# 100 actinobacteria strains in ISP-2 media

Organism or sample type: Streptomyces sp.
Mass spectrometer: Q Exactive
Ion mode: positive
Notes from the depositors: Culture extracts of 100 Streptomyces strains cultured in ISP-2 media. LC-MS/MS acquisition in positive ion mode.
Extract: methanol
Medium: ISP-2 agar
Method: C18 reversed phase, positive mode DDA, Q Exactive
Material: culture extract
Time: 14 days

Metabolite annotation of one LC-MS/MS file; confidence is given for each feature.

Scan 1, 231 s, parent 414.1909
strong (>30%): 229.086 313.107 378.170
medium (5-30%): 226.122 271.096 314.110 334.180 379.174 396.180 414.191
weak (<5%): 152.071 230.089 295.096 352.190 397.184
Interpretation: The ion is C23H28NO6+. (p = 0.99).
Peaks: 226.122 C15H16NO+ (C8H12O5 lost) | 229.086 C14H13O3+ (C9H15NO3 lost) | 271.096 C16H15O4+ (C7H13NO2 lost) | 313.107 C18H17O5+ (C5H11NO lost) | 334.180 C22H24NO2+ (CH4O4 lost) | 352.190 C22H26NO3+ (CH2O3 lost) | 378.170 C23H24NO4+ (2 H2O lost) | 396.180 C23H26NO5+ (H2O lost) | 414.191 C23H28NO6+ (precursor)

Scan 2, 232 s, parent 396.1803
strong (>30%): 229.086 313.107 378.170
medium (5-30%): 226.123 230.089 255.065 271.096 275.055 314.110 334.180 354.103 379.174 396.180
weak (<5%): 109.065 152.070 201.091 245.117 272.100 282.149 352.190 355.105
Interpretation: Best ion formula, uncertain: C23H26NO5+. (p = 0.84) Co-elutes with 1, which gives this ion as a fragment: possibly formed in the source.
Peaks: 201.091 C13H13O2+ (C10H13NO3 lost) | 226.123 C15H16NO+ (C8H10O4 lost) | 229.086 C14H13O3+ (C9H13NO2 lost) | 255.065 C15H11O4+ (C8H15NO lost) | 271.096 C16H15O4+ (C7H11NO lost) | 282.149 C18H20NO2+ (C5H6O3 lost) | 313.107 C18H17O5+ (C5H9N lost) | 334.180 C22H24NO2+ (CH2O3 lost) | 352.190 C22H26NO3+ (CO2 lost) | 378.170 C23H24NO4+ (H2O lost) | 396.180 C23H26NO5+ (precursor)

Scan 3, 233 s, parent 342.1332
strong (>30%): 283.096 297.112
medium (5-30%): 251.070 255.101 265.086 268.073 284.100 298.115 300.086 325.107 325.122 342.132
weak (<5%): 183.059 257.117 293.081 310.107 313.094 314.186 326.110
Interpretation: Best ion formula, uncertain: C19H20NO5+. (p = 0.79).
Peaks: 251.070 C16H11O3+ (C3H9NO2 lost) | 255.101 C16H15O3+ (C3H5NO2 lost) | 265.086 C17H13O3+ (C2H7NO2 lost) | 283.096 C17H15O4+ (C2H5NO lost) | 293.081 C18H13O4+ (CH7NO lost) | 297.112 C18H17O4+ (CH3NO lost) | 300.086 C16H14NO5+ (C3H6 lost) | 325.107 C19H17O5+ (NH3 lost) | 342.132 C19H20NO5+ (precursor)

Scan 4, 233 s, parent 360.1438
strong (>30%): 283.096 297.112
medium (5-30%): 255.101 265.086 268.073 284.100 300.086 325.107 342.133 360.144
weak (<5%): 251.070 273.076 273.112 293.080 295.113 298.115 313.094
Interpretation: The ion is C19H22NO6+. (p = 0.99).
Peaks: 251.070 C16H11O3+ (C3H11NO3 lost) | 255.101 C16H15O3+ (C3H7NO3 lost) | 265.086 C17H13O3+ (C2H9NO3 lost) | 283.096 C17H15O4+ (C2H7NO2 lost) | 297.112 C18H17O4+ (CH5NO2 lost) | 300.086 C16H14NO5+ (C3H8O lost) | 325.107 C19H17O5+ (H2O + NH3 lost) | 342.133 C19H20NO5+ (H2O lost) | 360.144 C19H22NO6+ (precursor)

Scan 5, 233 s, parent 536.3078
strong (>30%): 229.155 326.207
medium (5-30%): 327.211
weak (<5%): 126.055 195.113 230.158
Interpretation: Likely formula C26H41N5O7 ([M+H]+, ion C26H42N5O7+). Class: Polypeptides. (p = 0.99).
Peaks: 195.113 C10H15N2O2+ | 229.155 C11H21N2O3+ | 326.207 C16H28N3O4+
Structure candidates for C26H41N5O7 [M+H]+, most likely first: 0.10 CCC(C)C(NC(=O)C1CCCN1C(=O)C1CCCN1C(=O)C(NC(=O)C1CCC(=O)N1)C(C)C)C(=O)O (in silico) | 0.06 CC(C)CC(NC(=O)C1CCCN1C(=O)C1CCCN1C(=O)C(NC(=O)C1CCC(=O)N1)C(C)C)C(=O)O (in silico) | 0.84 not listed

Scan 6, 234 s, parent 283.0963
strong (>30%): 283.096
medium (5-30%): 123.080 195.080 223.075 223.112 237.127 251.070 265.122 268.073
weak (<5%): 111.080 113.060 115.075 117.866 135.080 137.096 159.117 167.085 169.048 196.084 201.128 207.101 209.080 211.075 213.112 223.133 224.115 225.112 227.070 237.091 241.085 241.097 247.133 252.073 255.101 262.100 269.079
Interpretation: The ion is C17H15O4+. (p = 0.99).
Peaks: 113.060 C6H9O2+ (C11H6O2 lost) | 135.080 C9H11O+ (C8H4O3 lost) | 167.085 C13H11+ (C4H4O4 lost) | 195.080 C14H11O+ (C3H4O3 lost) | 211.075 C14H11O2+ (C3H4O2 lost) | 223.075 C15H11O2+ (C2H4O2 lost) | 227.070 C14H11O3+ (C3H4O lost) | 237.091 C16H13O2+ (CH2O2 lost) | 241.085 C15H13O3+ (C2H2O lost) | 251.070 C16H11O3+ (CH4O lost) | 255.101 C16H15O3+ (CO lost) | 268.073 C16H12O4+• | 283.096 C17H15O4+ (precursor)

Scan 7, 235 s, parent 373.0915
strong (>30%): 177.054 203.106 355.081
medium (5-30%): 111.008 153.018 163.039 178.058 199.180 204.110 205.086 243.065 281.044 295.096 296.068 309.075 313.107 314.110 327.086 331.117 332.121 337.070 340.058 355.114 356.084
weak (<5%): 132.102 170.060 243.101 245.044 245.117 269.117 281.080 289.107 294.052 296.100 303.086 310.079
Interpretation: Likely formula C19H16O8 ([M+H]+, ion C19H17O8+). (p = 0.95).
Peaks: 111.008 C5H3O3+ | 153.018 C7H5O4+ | 163.039 C9H7O3+ | 177.054 C10H9O3+ (C9H8O5 lost) | 205.086 C12H13O3+ (C7H4O5 lost) | 243.065 C14H11O4+ (C5H6O4 lost) | 243.101 C15H15O3+ (C4H2O5 lost) | 281.044 C16H9O5+ (C3H8O3 lost) | 281.080 C17H13O4+ (C2H4O4 lost) | 295.096 C18H15O4+ (CH2O4 lost) | 296.068 C17H12O5+• | 309.075 C18H13O5+ (CH2O2 + H2O lost) | 327.086 C18H15O6+ (CH2O2 lost) | 337.070 C19H13O6+ (2 H2O lost) | 355.081 C19H15O7+ (H2O lost)

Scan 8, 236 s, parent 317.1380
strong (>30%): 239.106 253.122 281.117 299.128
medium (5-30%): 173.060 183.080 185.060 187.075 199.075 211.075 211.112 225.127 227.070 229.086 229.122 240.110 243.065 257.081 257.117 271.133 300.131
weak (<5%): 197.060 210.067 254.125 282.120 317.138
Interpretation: The ion is C18H21O5+. (p = 1.00).
Peaks: 173.060 C11H9O2+ (C7H12O3 lost) | 183.080 C13H11O+ (C5H10O4 lost) | 185.060 C12H9O2+ (C6H12O3 lost) | 187.075 C12H11O2+ (C6H10O3 lost) | 199.075 C13H11O2+ (C5H10O3 lost) | 211.075 C14H11O2+ (C4H10O3 lost) | 211.112 C15H15O+ (C3H6O4 lost) | 225.127 C16H17O+ (C2H4O4 lost) | 227.070 C14H11O3+ (C4H10O2 lost) | 229.086 C14H13O3+ (C4H8O2 lost) | 229.122 C15H17O2+ (C3H4O3 lost) | 239.106 C16H15O2+ (C2H6O3 lost) | 243.065 C14H11O4+ (C4H10O lost) | 253.122 C17H17O2+ (CH2O2 + H2O lost) | 257.081 C15H13O4+ (C3H8O lost) | 257.117 C16H17O3+ (C2H4O2 lost) | 271.133 C17H19O3+ (CH2O2 lost) | 281.117 C18H17O3+ (2 H2O lost) | 299.128 C18H19O4+ (H2O lost) | 317.138 C18H21O5+ (precursor)

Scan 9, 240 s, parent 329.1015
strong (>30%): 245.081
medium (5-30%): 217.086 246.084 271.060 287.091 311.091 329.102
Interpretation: The ion is C18H17O6+. (p = 1.00).
Peaks: 217.086 C13H13O3+ (C5H4O3 lost) | 245.081 C14H13O4+ (C4H4O2 lost) | 271.060 C15H11O5+ (C3H6O lost) | 287.091 C16H15O5+ (C2H2O lost) | 311.091 C18H15O5+ (H2O lost) | 329.102 C18H17O6+ (precursor)

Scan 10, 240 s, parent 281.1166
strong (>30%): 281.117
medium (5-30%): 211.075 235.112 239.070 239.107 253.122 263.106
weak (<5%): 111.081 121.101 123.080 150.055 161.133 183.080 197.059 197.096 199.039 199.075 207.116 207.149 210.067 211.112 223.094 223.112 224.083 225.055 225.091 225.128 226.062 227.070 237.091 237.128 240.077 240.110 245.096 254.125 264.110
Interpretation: The ion is C18H17O3+. (p = 0.99) Possibly an in-source product of 8.
Peaks: 123.080 C8H11O+ (C10H6O2 lost) | 183.080 C13H11O+ (C5H6O2 lost) | 197.059 C13H9O2+ (C5H8O lost) | 197.096 C14H13O+ (C4H4O2 lost) | 199.039 C12H7O3+ (C6H10 lost) | 199.075 C13H11O2+ (C5H6O lost) | 207.116 C16H15+ (C2H2O3 lost) | 211.075 C14H11O2+ (C4H6O lost) | 211.112 C15H15O+ (C3H2O2 lost) | 223.112 C16H15O+ (C2H2O2 lost) | 225.055 C14H9O3+ (C4H8 lost) | 225.091 C15H13O2+ (C3H4O lost) | 225.128 C16H17O+ (C2O2 lost) | 227.070 C14H11O3+ (C4H6 lost) | 235.112 C17H15O+ (CH2O2 lost) | 237.091 C16H13O2+ (C2H4O lost) | 237.128 C17H17O+ (CO2 lost) | 239.070 C15H11O3+ (C3H6 lost) | 239.107 C16H15O2+ (C2H2O lost) | 245.096 C18H13O+ (2 H2O lost) | 253.122 C17H17O2+ (CO lost) | 263.106 C18H15O2+ (H2O lost) | 281.117 C18H17O3+ (precursor)

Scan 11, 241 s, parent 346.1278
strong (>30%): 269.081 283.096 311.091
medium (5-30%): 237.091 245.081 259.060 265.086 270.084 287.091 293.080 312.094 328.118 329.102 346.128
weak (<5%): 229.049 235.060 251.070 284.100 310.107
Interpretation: The ion is C18H20NO6+. (p = 1.00).
Peaks: 237.091 C16H13O2+ (C2H7NO4 lost) | 245.081 C14H13O4+ (C4H7NO2 lost) | 259.060 C14H11O5+ (C4H9NO lost) | 265.086 C17H13O3+ (CH7NO3 lost) | 269.081 C16H13O4+ (C2H7NO2 lost) | 283.096 C17H15O4+ (CH5NO2 lost) | 287.091 C16H15O5+ (C2H5NO lost) | 293.080 C18H13O4+ (2 H2O + NH3 lost) | 311.091 C18H15O5+ (H2O + NH3 lost) | 328.118 C18H18NO5+ (H2O lost) | 329.102 C18H17O6+ (NH3 lost) | 346.128 C18H20NO6+ (precursor)

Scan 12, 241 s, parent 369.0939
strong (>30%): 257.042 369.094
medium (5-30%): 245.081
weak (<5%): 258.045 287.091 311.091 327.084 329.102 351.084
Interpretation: The ion is C18H18NaO7+. (p = 0.96).
Peaks: 245.081 C14H13O4+ (C4H5NaO3 lost) | 257.042 C12H10NaO5+ (C6H8O2 lost) | 287.091 C16H15O5+ (C2H3NaO2 lost) | 327.084 C16H16NaO6+ (C2H2O lost) | 329.102 C18H17O6+ (HNaO lost) | 351.084 C18H16NaO6+ (H2O lost) | 369.094 C18H18NaO7+ (precursor)

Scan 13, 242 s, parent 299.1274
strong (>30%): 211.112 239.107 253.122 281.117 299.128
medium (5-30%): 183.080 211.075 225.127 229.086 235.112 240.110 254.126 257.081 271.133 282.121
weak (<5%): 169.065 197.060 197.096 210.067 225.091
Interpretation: The ion is C18H19O4+. (p = 1.00).
Peaks: 183.080 C13H11O+ (C5H8O3 lost) | 211.075 C14H11O2+ (C4H8O2 lost) | 211.112 C15H15O+ (C3H4O3 lost) | 225.127 C16H17O+ (C2H2O3 lost) | 229.086 C14H13O3+ (C4H6O lost) | 235.112 C17H15O+ (CH2O2 + H2O lost) | 239.107 C16H15O2+ (C2H4O2 lost) | 253.122 C17H17O2+ (CH2O2 lost) | 257.081 C15H13O4+ (C3H6 lost) | 271.133 C17H19O3+ (CO lost) | 281.117 C18H17O3+ (H2O lost) | 299.128 C18H19O4+ (precursor)

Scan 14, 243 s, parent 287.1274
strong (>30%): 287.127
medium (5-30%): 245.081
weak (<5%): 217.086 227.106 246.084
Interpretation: The ion is C17H19O4+. (p = 0.99).
Peaks: 217.086 C13H13O3+ (C4H6O lost) | 227.106 C15H15O2+ (C2H4O2 lost) | 245.081 C14H13O4+ (C3H6 lost) | 287.127 C17H19O4+ (precursor)

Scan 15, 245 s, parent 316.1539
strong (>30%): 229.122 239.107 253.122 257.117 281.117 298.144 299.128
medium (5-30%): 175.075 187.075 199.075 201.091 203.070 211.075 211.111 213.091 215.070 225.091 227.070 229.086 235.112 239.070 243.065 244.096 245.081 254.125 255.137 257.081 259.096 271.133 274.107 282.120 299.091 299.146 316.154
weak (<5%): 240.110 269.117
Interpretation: The ion is C18H22NO4+. (p = 1.00).
Peaks: 175.075 C11H11O2+ (C7H11NO2 lost) | 187.075 C12H11O2+ (C6H11NO2 lost) | 199.075 C13H11O2+ (C5H11NO2 lost) | 201.091 C13H13O2+ (C5H9NO2 lost) | 203.070 C12H11O3+ (C6H11NO lost) | 211.075 C14H11O2+ (C4H11NO2 lost) | 211.111 C15H15O+ (C3H7NO3 lost) | 213.091 C14H13O2+ (C4H9NO2 lost) | 215.070 C13H11O3+ (C5H11NO lost) | 225.091 C15H13O2+ (C3H9NO2 lost) | 227.070 C14H11O3+ (C4H11NO lost) | 229.086 C14H13O3+ (C4H9NO lost) | 229.122 C15H17O2+ (C3H5NO2 lost) | 235.112 C17H15O+ (CH7NO3 lost) | 239.070 C15H11O3+ (C3H11NO lost) | 239.107 C16H15O2+ (C2H7NO2 lost) | 243.065 C14H11O4+ (C4H11N lost) | 244.096 C14H14NO3+ (C4H8O lost) | 245.081 C14H13O4+ (C4H9N lost) | 253.122 C17H17O2+ (CH5NO2 lost) | 255.137 C17H19O2+ (CH3NO2 lost) | 257.081 C15H13O4+ (C3H9N lost) | 257.117 C16H17O3+ (C2H5NO lost) | 259.096 C15H15O4+ (C3H7N lost) | 269.117 C17H17O3+ (CH5NO lost) | 271.133 C17H19O3+ (CH3NO lost) | 274.107 C15H16NO4+ (C3H6 lost) | 281.117 C18H17O3+ (H2O + NH3 lost) | 298.144 C18H20NO3+ (H2O lost) | 299.128 C18H19O4+ (NH3 lost) | 316.154 C18H22NO4+ (precursor)

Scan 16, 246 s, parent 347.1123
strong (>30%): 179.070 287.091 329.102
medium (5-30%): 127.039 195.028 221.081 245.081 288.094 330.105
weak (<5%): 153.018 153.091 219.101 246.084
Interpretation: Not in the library, but it fragments like Octoketide 4b (Cc1cc(O)cc2c1C(=O)CC(O)(Cc1cc(=O)cc(O)o1)O2) offset by +28.0313 = +C2H4. 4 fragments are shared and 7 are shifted. So [M+H]+ of C18H18O7. The link is tentative.
Peaks: 127.039 C6H7O3+ | 153.018 C7H5O4+ (C11H14O3 lost) | 153.091 C9H13O2+ (C9H6O5 lost) | 179.070 C10H11O3+ (C8H8O4 lost) | 195.028 C9H7O5+ (C9H12O2 lost) | 219.101 C13H15O3+ (C5H4O4 lost) | 221.081 C12H13O4+ (C6H6O3 lost) | 245.081 C14H13O4+ (C4H6O3 lost) | 287.091 C16H15O5+ (C2H4O2 lost) | 329.102 C18H17O6+ (H2O lost)

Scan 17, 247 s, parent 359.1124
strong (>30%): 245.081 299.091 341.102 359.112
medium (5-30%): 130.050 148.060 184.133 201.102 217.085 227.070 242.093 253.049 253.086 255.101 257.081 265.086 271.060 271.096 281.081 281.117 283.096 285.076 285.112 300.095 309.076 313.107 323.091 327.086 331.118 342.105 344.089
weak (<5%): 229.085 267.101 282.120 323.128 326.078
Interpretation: The ion is C19H19O7+. (p = 0.99).
Peaks: 217.085 C13H13O3+ (C6H6O4 lost) | 227.070 C14H11O3+ (C5H8O4 lost) | 229.085 C14H13O3+ (C5H6O4 lost) | 245.081 C14H13O4+ (C5H6O3 lost) | 253.049 C15H9O4+ (C4H10O3 lost) | 253.086 C16H13O3+ (C3H6O4 lost) | 255.101 C16H15O3+ (C3H4O4 lost) | 257.081 C15H13O4+ (C4H6O3 lost) | 265.086 C17H13O3+ (C2H6O4 lost) | 267.101 C17H15O3+ (C2H4O4 lost) | 271.060 C15H11O5+ (C4H8O2 lost) | 271.096 C16H15O4+ (C3H4O3 lost) | 281.081 C17H13O4+ (C2H6O3 lost) | 281.117 C18H17O3+ (CH2O4 lost) | 283.096 C17H15O4+ (C2H4O3 lost) | 285.076 C16H13O5+ (C3H6O2 lost) | 285.112 C17H17O4+ (C2H2O3 lost) | 299.091 C17H15O5+ (C2H4O2 lost) | 309.076 C18H13O5+ (CH6O2 lost) | 313.107 C18H17O5+ (CH2O2 lost) | 323.091 C19H15O5+ (2 H2O lost) | 327.086 C18H15O6+ (CH4O lost) | 331.118 C18H19O6+ (CO lost) | 341.102 C19H17O6+ (H2O lost) | 359.112 C19H19O7+ (precursor)

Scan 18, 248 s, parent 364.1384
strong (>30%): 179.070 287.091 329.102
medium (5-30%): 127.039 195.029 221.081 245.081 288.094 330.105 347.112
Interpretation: Likely formula C18H18O7 ([M+NH4]+, ion C18H22NO7+). (p = 0.92).
Peaks: 127.039 C6H7O3+ | 179.070 C10H11O3+ (C8H11NO4 lost) | 195.029 C9H7O5+ (C9H15NO2 lost) | 221.081 C12H13O4+ (C6H9NO3 lost) | 245.081 C14H13O4+ (C4H9NO3 lost) | 287.091 C16H15O5+ (C2H7NO2 lost) | 329.102 C18H17O6+ (H2O + NH3 lost) | 347.112 C18H19O7+ (NH3 lost)
